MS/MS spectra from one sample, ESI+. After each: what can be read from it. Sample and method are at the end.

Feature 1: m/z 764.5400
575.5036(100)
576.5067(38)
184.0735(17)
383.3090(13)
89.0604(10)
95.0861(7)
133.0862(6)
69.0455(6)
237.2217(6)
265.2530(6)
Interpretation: PG 34:2, C40H75O10P, [M+NH4]+; phosphatidylglycerol (or its isomer BMP) by its class-specific fragments. RT 782 s.
Fragment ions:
95.0861: C7H11+
237.2217: C16H29O+
265.2530: C18H33O+
575.5036: C37H67O4+

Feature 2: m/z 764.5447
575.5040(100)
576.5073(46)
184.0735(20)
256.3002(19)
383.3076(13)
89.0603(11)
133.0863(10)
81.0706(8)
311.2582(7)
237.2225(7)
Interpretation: Precursor ion composition C40H79NO10P+; no structure assigned. RT 744 s.
Fragment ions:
81.0706: C6H9+
184.0735: C5H15NO4P+
237.2225: C16H29O+
256.3002: C17H38N+
311.2582: C19H35O3+
575.5040: C37H67O4+

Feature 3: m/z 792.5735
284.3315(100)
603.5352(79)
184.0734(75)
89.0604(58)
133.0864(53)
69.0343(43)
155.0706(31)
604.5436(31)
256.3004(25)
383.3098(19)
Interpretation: Precursor ion composition C42H83NO10P+; no structure assigned. RT 767 s.
Fragment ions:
69.0343: C4H5O+
155.0706: C8H11O3+
184.0734: C5H15NO4P+
256.3004: C17H38N+
284.3315: C19H42N+
603.5352: C39H71O4+
604.5436: C35H75NO4P+

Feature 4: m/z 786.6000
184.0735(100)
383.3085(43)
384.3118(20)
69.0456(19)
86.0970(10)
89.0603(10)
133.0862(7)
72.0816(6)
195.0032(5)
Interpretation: PC 36:2, C44H84NO8P, [M+H]+; phosphatidylcholine by its class-specific fragments. RT 747 s.
Fragment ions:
72.0816: C4H10N+
86.0970: C5H12N+
184.0735: C5H15NO4P+

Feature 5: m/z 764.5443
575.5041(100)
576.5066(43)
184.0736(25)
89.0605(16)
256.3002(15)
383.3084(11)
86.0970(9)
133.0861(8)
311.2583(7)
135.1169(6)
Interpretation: Formula only (level 4): ion C40H79NO10P+; adduct uncertain. RT 721 s.
Fragment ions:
86.0970: C5H12N+
135.1169: C10H15+
184.0736: C5H15NO4P+
256.3002: C17H38N+
311.2583: C19H35O3+
575.5041: C37H67O4+

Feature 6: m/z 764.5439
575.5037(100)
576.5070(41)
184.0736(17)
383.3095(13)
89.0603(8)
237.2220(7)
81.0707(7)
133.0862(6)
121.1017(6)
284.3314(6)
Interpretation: PG 34:2, C40H75O10P, [M+NH4]+; phosphatidylglycerol (or its isomer BMP) by its class-specific fragments. Only the total of carbons and double bonds is known. RT 774 s.
Fragment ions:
81.0707: C6H9+
121.1017: C9H13+
237.2220: C16H29O+
284.3314: C19H42N+
575.5037: C37H67O4+

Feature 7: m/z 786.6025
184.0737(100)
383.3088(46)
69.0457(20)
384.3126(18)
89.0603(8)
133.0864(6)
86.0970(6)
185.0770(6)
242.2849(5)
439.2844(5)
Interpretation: [M+H]+ of PC 36:2, C44H84NO8P (rule-based lipid annotation). RT 765 s.
Fragment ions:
86.0970: C5H12N+
184.0737: C5H15NO4P+
242.2849: C16H36N+
439.2844: C21H44O7P+

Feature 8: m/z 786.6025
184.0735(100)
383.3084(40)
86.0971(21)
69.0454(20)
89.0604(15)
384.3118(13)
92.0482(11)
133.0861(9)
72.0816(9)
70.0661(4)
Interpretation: Fragments are those of a phosphatidylcholine. Mass fits PC 36:2, C44H84NO8P, as [M+H]+. RT 721 s.
Fragment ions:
70.0661: C4H8N+
72.0816: C4H10N+
86.0971: C5H12N+
184.0735: C5H15NO4P+

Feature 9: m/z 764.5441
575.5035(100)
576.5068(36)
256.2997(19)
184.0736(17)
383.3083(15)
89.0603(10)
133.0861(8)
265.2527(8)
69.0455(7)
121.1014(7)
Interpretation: PG 34:2, C40H75O10P, [M+NH4]+; phosphatidylglycerol (or its isomer BMP) by its class-specific fragments. Sum composition; the individual chains are not resolved. RT 759 s.
Fragment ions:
121.1014: C9H13+
256.2997: C17H38N+
265.2527: C18H33O+
575.5035: C37H67O4+

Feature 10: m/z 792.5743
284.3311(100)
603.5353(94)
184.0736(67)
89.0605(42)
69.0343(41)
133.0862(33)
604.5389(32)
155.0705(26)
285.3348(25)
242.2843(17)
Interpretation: Precursor ion composition C42H83NO10P+; no structure assigned. RT 785 s.
Fragment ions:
69.0343: C4H5O+
155.0705: C8H11O3+
184.0736: C5H15NO4P+
242.2843: C16H36N+
284.3311: C19H42N+
603.5353: C39H71O4+

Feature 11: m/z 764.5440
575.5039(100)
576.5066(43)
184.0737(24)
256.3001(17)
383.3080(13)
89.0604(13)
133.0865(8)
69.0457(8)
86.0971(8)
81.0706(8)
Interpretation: The ion is best explained as C40H79NO10P+. RT 736 s.
Fragment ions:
81.0706: C6H9+
86.0971: C5H12N+
184.0737: C5H15NO4P+
256.3001: C17H38N+
575.5039: C37H67O4+

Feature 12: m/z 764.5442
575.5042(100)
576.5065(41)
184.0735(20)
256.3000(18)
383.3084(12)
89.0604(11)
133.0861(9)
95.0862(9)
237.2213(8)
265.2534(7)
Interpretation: Fragments are those of a phosphatidylglycerol (or its isomer BMP). Mass fits PG 34:2, C40H75O10P, as [M+NH4]+. RT 751 s.
Fragment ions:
95.0862: C7H11+
237.2213: C16H29O+
256.3000: C17H38N+
265.2534: C18H33O+
575.5042: C37H67O4+

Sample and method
Organism or sample type: Nostoc punctiforme
Acquired on: Q Exactive
Preparation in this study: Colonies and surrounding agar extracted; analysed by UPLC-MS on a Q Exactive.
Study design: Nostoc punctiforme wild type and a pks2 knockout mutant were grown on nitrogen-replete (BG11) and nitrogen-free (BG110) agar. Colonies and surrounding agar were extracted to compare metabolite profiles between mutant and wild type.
Genotype: pks2 knockout
Strain: ATCC 29133 (PCC 73102)
Project: Nostoc punctiforme ATCC 29133
MassIVE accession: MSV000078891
